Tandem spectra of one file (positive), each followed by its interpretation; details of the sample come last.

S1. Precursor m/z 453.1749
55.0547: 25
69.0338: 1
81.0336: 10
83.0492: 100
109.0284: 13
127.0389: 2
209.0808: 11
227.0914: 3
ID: The ion is C22H29O10+. Observed at 6.0 min.
Peak formulas, by exact mass: 209.0808: C11H13O4+ | 109.0284: C6H5O2+ | 83.0492: C5H7O+ | 81.0336: C5H5O+ | 55.0547: C4H7+
Chance of each structure for C11H14O5 [2M+H]+: CC=C(C)C(=O)OC1C=CC(=O)OC1CO 20% | not listed 80%

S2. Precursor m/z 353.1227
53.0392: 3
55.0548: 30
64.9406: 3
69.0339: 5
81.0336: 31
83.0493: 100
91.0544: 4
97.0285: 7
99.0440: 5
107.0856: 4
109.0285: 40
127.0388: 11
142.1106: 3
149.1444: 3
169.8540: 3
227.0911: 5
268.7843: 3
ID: Best ion formula, uncertain: C17H21O8+. Observed at 6.0 min.
Peak formulas, by exact mass: 227.0911: C11H15O5+ | 127.0388: C6H7O3+ | 109.0285: C6H5O2+ | 99.0440: C5H7O2+ | 97.0285: C5H5O2+ | 83.0493: C5H7O+ | 81.0336: C5H5O+ | 69.0339: C4H5O+ | 55.0548: C4H7+

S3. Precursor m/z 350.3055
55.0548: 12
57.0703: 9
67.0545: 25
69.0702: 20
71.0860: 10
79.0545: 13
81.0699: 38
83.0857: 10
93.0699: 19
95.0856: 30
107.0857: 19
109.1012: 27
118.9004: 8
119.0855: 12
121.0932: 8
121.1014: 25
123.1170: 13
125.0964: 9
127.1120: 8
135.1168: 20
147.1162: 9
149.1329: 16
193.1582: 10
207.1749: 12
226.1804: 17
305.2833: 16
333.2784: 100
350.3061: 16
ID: The ion is C22H40NO2+. Observed at 7.2 min.
Peak formulas, by exact mass: 350.3061: C22H40NO2+ precursor | 333.2784: C22H37O2+ (loss of NH3) | 305.2833: C21H37O+ (loss of CH3NO) | 226.1804: C13H24NO2+ | 207.1749: C14H23O+ | 193.1582: C13H21O+ | 149.1329: C11H17+ | 147.1162: C11H15+ | 135.1168: C10H15+ | 127.1120: C8H15O+ | 125.0964: C8H13O+ | 123.1170: C9H15+ | 121.1014: C9H13+ | 119.0855: C9H11+ | 109.1012: C8H13+ | 107.0857: C8H11+ | 95.0856: C7H11+ | 93.0699: C7H9+ | 83.0857: C6H11+ | 81.0699: C6H9+ | 79.0545: C6H7+ | 71.0860: C5H11+ | 69.0702: C5H9+ | 67.0545: C5H7+ | 57.0703: C4H9+ | 55.0548: C4H7+

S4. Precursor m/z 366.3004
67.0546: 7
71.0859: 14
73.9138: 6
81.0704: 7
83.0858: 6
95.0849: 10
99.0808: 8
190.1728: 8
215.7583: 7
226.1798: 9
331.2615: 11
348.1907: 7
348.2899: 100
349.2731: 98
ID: The ion is C22H40NO3+. Observed at 6.7 min.
Peak formulas, by exact mass: 349.2731: C22H37O3+ (loss of NH3) | 348.2899: C22H38NO2+ (loss of H2O) | 226.1798: C13H24NO2+ | 99.0808: C6H11O+ | 95.0849: C7H11+ | 83.0858: C6H11+ | 81.0704: C6H9+ | 71.0859: C5H11+ | 67.0546: C5H7+
Chance of each structure for C22H36O3 [M+NH4]+: Anacardic acid, CCCCCCCCCCCCCCCc1cccc(O)c1C(=O)O 30% | 12,15-Epoxy-13,14-dimethyleicosa-10,12,14-trienoic acid, CCCCCc1oc(C=CCCCCCCCCC(=O)O)c(C)c1C 3% | not listed 67%

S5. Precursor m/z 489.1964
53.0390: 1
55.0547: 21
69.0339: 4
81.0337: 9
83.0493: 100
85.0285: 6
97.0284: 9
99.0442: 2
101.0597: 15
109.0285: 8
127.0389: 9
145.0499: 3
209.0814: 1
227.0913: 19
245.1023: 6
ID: The ion is C22H33O12+. Observed at 6.1 min.
Peak formulas, by exact mass: 245.1023: C11H17O6+ | 227.0913: C11H15O5+ | 127.0389: C6H7O3+ | 109.0285: C6H5O2+ | 101.0597: C5H9O2+ | 97.0284: C5H5O2+ | 85.0285: C4H5O2+ | 83.0493: C5H7O+ | 81.0337: C5H5O+ | 55.0547: C4H7+

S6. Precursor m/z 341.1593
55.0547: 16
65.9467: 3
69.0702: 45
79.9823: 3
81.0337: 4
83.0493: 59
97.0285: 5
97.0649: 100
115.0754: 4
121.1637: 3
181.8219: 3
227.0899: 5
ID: The ion is C17H25O7+. Observed at 6.2 min.
Peak formulas, by exact mass: 97.0649: C6H9O+ | 97.0285: C5H5O2+ | 83.0493: C5H7O+ | 81.0337: C5H5O+ | 69.0702: C5H9+ | 55.0547: C4H7+

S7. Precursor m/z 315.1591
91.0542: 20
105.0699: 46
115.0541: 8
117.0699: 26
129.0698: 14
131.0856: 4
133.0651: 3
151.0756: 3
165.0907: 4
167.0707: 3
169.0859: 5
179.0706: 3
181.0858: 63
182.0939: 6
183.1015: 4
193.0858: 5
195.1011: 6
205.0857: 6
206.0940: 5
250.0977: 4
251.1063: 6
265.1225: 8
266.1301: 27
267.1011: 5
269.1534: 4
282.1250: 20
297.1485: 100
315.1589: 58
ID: The ion is C19H23O4+. Observed at 6.5 min.
Peak formulas, by exact mass: 315.1589: C19H23O4+ precursor | 297.1485: C19H21O3+ (loss of H2O) | 282.1250: C18H18O3+• | 267.1011: C17H15O3+ (loss of C2H8O) | 266.1301: C18H18O2+• | 265.1225: C18H17O2+ (loss of CH6O2) | 251.1063: C17H15O2+ (loss of C2H8O2) | 205.0857: C12H13O3+ | 195.1011: C11H15O3+ | 193.0858: C11H13O3+ | 181.0858: C10H13O3+ | 169.0859: C9H13O3+ | 129.0698: C10H9+ | 117.0699: C9H9+ | 115.0541: C9H7+ | 105.0699: C8H9+ | 91.0542: C7H7+

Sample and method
Source given for the study: environmental samples
Mass spectrometer: Q Exactive
Preparation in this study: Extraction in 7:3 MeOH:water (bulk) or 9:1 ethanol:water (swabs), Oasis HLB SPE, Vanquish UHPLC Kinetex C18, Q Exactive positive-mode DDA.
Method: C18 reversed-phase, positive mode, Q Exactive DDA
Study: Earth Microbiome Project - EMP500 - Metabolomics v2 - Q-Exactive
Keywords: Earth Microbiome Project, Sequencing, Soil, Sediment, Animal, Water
